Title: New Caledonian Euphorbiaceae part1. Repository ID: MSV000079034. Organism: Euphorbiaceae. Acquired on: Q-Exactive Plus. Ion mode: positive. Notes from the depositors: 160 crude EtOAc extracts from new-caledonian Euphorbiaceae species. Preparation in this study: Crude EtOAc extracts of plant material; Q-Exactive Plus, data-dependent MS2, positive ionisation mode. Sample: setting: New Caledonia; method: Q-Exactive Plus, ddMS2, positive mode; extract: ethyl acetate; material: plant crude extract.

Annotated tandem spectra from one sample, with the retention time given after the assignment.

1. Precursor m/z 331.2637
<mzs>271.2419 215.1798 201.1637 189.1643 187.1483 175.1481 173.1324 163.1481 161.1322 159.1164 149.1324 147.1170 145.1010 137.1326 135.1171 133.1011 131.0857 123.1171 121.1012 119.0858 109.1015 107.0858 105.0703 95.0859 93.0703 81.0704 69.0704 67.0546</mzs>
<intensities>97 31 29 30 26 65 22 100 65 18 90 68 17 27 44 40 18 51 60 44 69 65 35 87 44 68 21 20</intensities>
<annotation>"" "" "" "C14H21+" "C14H19+" "C13H19+" "C13H17+" "C12H19+" "C12H17+" "C12H15+" "C11H17+" "" "C11H13+" "C10H17+" "" "" "C10H11+" "" "" "C9H11+" "C8H13+" "C8H11+" "C8H9+" "C7H11+" "C7H9+" "C6H9+" "" ""</annotation>
2. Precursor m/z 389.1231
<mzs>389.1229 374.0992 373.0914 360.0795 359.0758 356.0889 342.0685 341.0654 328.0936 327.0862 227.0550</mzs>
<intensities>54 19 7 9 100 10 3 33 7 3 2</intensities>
<annotation>"precursor" "C19H18O8+•" "C19H17O8+ (CH4 lost)" "" "C18H15O8+ (C2H6 lost)" "C19H16O7+•" "" "C18H13O7+ (C2H8O lost)" "" "C18H15O6+ (C2H6O2 lost)" "C10H11O6+"</annotation>
3. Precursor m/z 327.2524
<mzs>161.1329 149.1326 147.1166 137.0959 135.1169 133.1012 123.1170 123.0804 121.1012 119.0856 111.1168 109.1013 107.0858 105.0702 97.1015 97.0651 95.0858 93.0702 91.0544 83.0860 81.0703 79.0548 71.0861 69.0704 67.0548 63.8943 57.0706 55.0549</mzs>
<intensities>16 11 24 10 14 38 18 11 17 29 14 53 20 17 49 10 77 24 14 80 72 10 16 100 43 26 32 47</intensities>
<annotation>"C12H17+" "C11H17+" "" "" "" "" "" "" "" "C9H11+" "" "C8H13+" "C8H11+" "C8H9+" "C7H13+" "C6H9O+" "C7H11+" "C7H9+" "C7H7+" "C6H11+" "C6H9+" "C6H7+" "" "C5H9+" "C5H7+" "" "C4H9+" "C4H7+"</annotation>
4. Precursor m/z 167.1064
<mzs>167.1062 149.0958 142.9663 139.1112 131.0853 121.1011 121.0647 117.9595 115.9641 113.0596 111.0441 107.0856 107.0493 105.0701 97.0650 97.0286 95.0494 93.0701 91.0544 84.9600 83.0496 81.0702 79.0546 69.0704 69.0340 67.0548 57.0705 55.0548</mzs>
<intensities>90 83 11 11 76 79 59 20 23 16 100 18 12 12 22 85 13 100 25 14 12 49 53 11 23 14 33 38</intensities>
<annotation>"precursor" "C10H13O+ (H2O lost)" "" "C9H15O+ (CO lost)" "C10H11+ (2 H2O lost)" "" "C8H9O+ (C2H6O lost)" "" "" "" "C6H7O2+ (C4H8 lost)" "C8H11+ (C2H4O2 lost)" "C7H7O+ (C3H8O lost)" "C8H9+ (C2H6O2 lost)" "C6H9O+ (C4H6O lost)" "C5H5O2+ (C5H10 lost)" "C6H7O+ (C4H8O lost)" "C7H9+ (C3H6O2 lost)" "C7H7+ (C3H8O2 lost)" "" "C5H7O+ (C5H8O lost)" "C6H9+ (C4H6O2 lost)" "C6H7+ (C4H8O2 lost)" "C5H9+ (C5H6O2 lost)" "C4H5O+ (C6H10O lost)" "C5H7+" "" "C4H7+"</annotation>
5. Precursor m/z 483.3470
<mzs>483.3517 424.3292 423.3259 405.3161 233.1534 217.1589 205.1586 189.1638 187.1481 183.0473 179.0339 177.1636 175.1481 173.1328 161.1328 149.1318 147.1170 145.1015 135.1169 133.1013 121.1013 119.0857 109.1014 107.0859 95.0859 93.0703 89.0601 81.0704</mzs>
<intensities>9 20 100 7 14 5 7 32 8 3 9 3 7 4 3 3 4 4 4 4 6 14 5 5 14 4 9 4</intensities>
<annotation>"precursor" "" "C29H43O2+ (C2H4O2 lost)" "C29H41O+ (C2H6O3 lost)" "C15H21O2+" "C15H21O+" "C14H21O+" "C14H21+" "C14H19+" "" "" "C13H21+" "C13H19+" "C13H17+" "C12H17+" "C11H17+" "" "C11H13+" "" "" "" "C9H11+" "C8H13+" "C8H11+" "C7H11+" "C7H9+" "" "C6H9+"</annotation>
6. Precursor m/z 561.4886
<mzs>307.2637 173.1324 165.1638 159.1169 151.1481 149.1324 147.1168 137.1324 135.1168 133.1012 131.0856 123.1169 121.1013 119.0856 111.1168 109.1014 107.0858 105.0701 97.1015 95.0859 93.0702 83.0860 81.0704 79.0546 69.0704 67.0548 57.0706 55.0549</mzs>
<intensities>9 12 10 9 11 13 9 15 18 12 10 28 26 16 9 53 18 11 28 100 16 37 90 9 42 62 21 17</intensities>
<annotation>"C20H35O2+" "C13H17+" "C12H21+" "" "C11H19+" "C11H17+" "" "C10H17+" "" "" "C10H11+" "" "" "C9H11+" "C8H15+" "C8H13+" "C8H11+" "C8H9+" "C7H13+" "C7H11+" "C7H9+" "C6H11+" "C6H9+" "C6H7+" "" "" "" ""</annotation>
7. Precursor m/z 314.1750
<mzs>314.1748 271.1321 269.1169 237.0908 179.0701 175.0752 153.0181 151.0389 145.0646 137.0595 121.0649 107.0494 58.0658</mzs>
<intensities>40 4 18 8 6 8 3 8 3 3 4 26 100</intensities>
<annotation>"precursor" "C17H19O3+ (C2H5N lost)" "C17H17O3+ (C2H7N lost)" "C16H13O2+ (C3H11NO lost)" "" "C11H11O2+" "" "" "C10H9O+" "C8H9O2+" "C8H9O+" "C7H7O+" "C3H8N+"</annotation>
8. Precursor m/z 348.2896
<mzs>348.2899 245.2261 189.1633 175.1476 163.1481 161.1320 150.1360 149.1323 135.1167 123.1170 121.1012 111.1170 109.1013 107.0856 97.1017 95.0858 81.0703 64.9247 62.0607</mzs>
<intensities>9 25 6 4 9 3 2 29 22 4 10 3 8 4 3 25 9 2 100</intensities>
<annotation>"precursor" "C18H29+" "C14H21+" "" "C12H19+" "" "" "C11H17+" "" "" "" "" "C8H13+" "C8H11+" "" "C7H11+" "C6H9+" "" "C2H8NO+"</annotation>
9. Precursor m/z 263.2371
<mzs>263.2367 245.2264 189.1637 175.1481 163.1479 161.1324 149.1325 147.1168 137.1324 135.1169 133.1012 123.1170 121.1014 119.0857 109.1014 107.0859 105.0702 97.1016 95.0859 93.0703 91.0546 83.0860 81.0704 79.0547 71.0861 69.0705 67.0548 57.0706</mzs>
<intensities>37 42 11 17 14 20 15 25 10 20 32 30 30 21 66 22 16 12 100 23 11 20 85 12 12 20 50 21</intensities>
<annotation>"precursor" "C18H29+ (H2O lost)" "C14H21+ (C4H10O lost)" "C13H19+ (C5H12O lost)" "C12H19+" "C12H17+" "C11H17+" "" "C10H17+" "" "" "" "" "C9H11+" "C8H13+" "C8H11+" "C8H9+" "C7H13+" "C7H11+" "C7H9+" "C7H7+" "C6H11+" "C6H9+" "C6H7+" "" "" "" ""</annotation>
10. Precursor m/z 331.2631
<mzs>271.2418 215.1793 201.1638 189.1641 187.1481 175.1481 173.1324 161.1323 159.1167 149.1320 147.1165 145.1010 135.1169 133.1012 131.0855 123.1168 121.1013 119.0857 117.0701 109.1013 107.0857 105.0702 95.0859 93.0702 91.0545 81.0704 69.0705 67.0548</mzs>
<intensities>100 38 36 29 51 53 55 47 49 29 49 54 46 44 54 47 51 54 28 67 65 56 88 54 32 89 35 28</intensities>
<annotation>"C20H31+ (C2H4O2 lost)" "C16H23+" "C15H21+" "C14H21+" "C14H19+" "C13H19+" "C13H17+" "C12H17+" "C12H15+" "C11H17+" "" "C11H13+" "" "" "C10H11+" "" "" "C9H11+" "C9H9+" "C8H13+" "C8H11+" "C8H9+" "C7H11+" "C7H9+" "C7H7+" "C6H9+" "C5H9+" "C5H7+"</annotation>
11. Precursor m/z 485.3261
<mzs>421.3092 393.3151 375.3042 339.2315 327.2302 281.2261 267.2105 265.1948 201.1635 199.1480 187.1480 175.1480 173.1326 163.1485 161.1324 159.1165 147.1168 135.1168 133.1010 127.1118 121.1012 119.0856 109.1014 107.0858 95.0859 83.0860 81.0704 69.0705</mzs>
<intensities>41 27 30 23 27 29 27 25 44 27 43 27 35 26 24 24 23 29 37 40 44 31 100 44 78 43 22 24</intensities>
<annotation>"C29H41O2+ (CH2O2 + H2O lost)" "C28H41O+ (C2H4O4 lost)" "C28H39+" "C23H31O2+" "" "C21H29+" "" "C20H25+" "C15H21+" "C15H19+" "C14H19+" "C13H19+" "C13H17+" "C12H19+" "C12H17+" "C12H15+" "" "" "" "" "" "C9H11+" "C8H13+" "C8H11+" "C7H11+" "" "" ""</annotation>
12. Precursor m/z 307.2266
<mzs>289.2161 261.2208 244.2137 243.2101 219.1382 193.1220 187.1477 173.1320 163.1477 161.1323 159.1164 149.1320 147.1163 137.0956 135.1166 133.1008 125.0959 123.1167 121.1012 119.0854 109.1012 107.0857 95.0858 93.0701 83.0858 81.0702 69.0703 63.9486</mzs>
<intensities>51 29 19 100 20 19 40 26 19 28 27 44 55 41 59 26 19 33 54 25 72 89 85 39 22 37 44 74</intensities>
<annotation>"C19H29O2+ (H2O lost)" "" "" "C18H27+ (CH2O2 + H2O lost)" "C14H19O2+ (C5H12O lost)" "C12H17O2+" "C14H19+" "C13H17+" "" "C12H17+" "C12H15+" "C11H17+" "" "" "" "" "" "" "" "C9H11+" "C8H13+" "C8H11+" "C7H11+" "C7H9+" "" "C6H9+" "C5H9+" ""</annotation>
13. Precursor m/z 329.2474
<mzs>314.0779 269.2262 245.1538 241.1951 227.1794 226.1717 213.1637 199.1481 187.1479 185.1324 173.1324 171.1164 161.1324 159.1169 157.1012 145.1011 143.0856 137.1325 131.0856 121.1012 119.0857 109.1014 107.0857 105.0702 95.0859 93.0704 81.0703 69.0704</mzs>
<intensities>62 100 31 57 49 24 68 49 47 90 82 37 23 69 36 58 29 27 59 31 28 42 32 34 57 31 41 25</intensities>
<annotation>"" "C20H29+ (C2H4O2 lost)" "" "" "" "" "" "C15H19+" "C14H19+" "C14H17+" "C13H17+" "C13H15+" "C12H17+" "C12H15+" "C12H13+" "C11H13+" "C11H11+" "" "C10H11+" "" "C9H11+" "C8H13+" "C8H11+" "C8H9+" "C7H11+" "C7H9+" "C6H9+" "C5H9+"</annotation>
14. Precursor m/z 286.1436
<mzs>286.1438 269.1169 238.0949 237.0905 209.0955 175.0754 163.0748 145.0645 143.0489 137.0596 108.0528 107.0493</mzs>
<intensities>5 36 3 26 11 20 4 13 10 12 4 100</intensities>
<annotation>"precursor" "C17H17O3+ (NH3 lost)" "" "C16H13O2+ (CH7NO lost)" "C15H13O+ (C2H7NO2 lost)" "C11H11O2+" "C10H11O2+" "C10H9O+" "C10H7O+" "C8H9O2+" "" "C7H7O+ hydroxybenzyl"</annotation>
15. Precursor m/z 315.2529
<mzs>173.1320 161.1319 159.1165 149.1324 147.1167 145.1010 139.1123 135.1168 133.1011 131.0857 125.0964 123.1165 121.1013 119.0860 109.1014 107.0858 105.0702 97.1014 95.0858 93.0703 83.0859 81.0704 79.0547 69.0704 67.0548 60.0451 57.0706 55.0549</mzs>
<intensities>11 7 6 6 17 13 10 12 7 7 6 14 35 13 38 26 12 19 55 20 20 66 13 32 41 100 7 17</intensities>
<annotation>"C13H17+" "" "C12H15+" "C11H17+" "" "C11H13+" "C9H15O+" "" "" "C10H11+" "C8H13O+" "" "" "C9H11+" "C8H13+" "C8H11+" "C8H9+" "C7H13+" "C7H11+" "C7H9+" "C6H11+" "C6H9+" "C6H7+" "C5H9+" "C5H7+" "" "C4H9+" "C4H7+"</annotation>

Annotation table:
1 (331.2637): Level 3: C22H34O2 | [M+H]+ | FA 22:5 or isomer. Could also be FA 20:5 ethyl ester. Observed at 7.2 min.
2 (389.1231): C20H20O8, seen as [M+H]+. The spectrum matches 5-Demethylnobiletin, O(C)c1cc(-c2cc(=O)c3c(O)c(OC)c(OC)c(OC)c3o2)ccc1OC (MSI level 2). Observed at 4.7 min.
3 (327.2524): Formula C19H34O4, ion [M+H]+. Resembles Avocadyne Acetate (C#CCCCCCCCCCCCC(O)CC(O)COC(C)=O) but not peak for peak; possibly an isomer. Alternative with the same formula: Neodihydroprotolichesterinic acid. Observed at 5.7 min.
4 (167.1064): Formula C10H14O2, ion [M+H]+. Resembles 4-tert-Butylcatechol (CC(C)(C)c1ccc(O)c(O)c1) but not peak for peak; possibly an isomer. The spectrum does not separate it from 6-Pentyl-2H-pyran-2-one (CCCCCc1cccc(=O)o1). Observed at 3.7 min.
5 (483.3470): C31H46O4, [M+H]+: COC(=O)C1(C)CCC2(C)CCC3(C)C(=CC(=O)C4C5(C)CCC(=O)C(C)(C)C5CCC43C)C2C1 or an isomer (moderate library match). Could also be COC(=O)C1(C)CCC2(C)CCC3(C)C(=C2C1)CC(=O)C1C2(C)CCC(=O)C(C)(C)C2CCC13C. Observed at 7.2 min.
6 (561.4886): [2M+H]+ of C18H32O2. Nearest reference: FA 18:2; the fit is partial. Observed at 6.1 min.
7 (314.1750): Putatively Lotusine (C19H24NO3, [M]+): COc1cc2c(cc1O)CC[N+](C)(C)C2Cc1ccc(O)cc1 The isomer Magnocurarine (COc1cc2c(cc1O)C(Cc1ccc(O)cc1)[N+](C)(C)CC2) fits about as well. Observed at 1.3 min.
8 (348.2896): Fragments are those of a N-acylethanolamine. Mass fits NAE 20:4, C22H37NO2, as [M+H]+. Observed at 6.0 min.
9 (263.2371): C18H32O2, seen as [M+H-H2O]+: FA 18:2. Observed at 7.3 min.
10 (331.2631): Ion C22H35O2+; neutral C22H34O2, RDBE 6; structure open. Observed at 6.8 min.
11 (485.3261): C30H44O5, [M+H]+: C=C(C)C1CCC2(C(=O)O)CCC3(C(=O)O)C(CCC4C5(C)CCC(=O)C(C)(C)C5CCC43C)C12 or an isomer (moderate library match). Observed at 5.0 min.
12 (307.2266): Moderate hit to Oxandrolone, CC12COC(=O)CC1CCC1C2CCC2(C)C1CCC2(C)O; C19H30O3 as [M+H]+. The formula is firmer than the structure. Observed at 4.7 min.
13 (329.2474): Tentative: FA 22:6 (C22H32O2, [M+H]+). The chain is known only by its carbons and double bonds. Observed at 5.0 min.
14 (286.1436): Level 2: Coclaurine | C17H19NO3 | [M+H]+ | COc1cc2c(cc1O)C(Cc1ccc(O)cc1)NCC2. Observed at 1.5 min.
15 (315.2529): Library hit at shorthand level: FA 18:1;O2 | C18H34O4 | [M+H]+. Observed at 5.0 min.
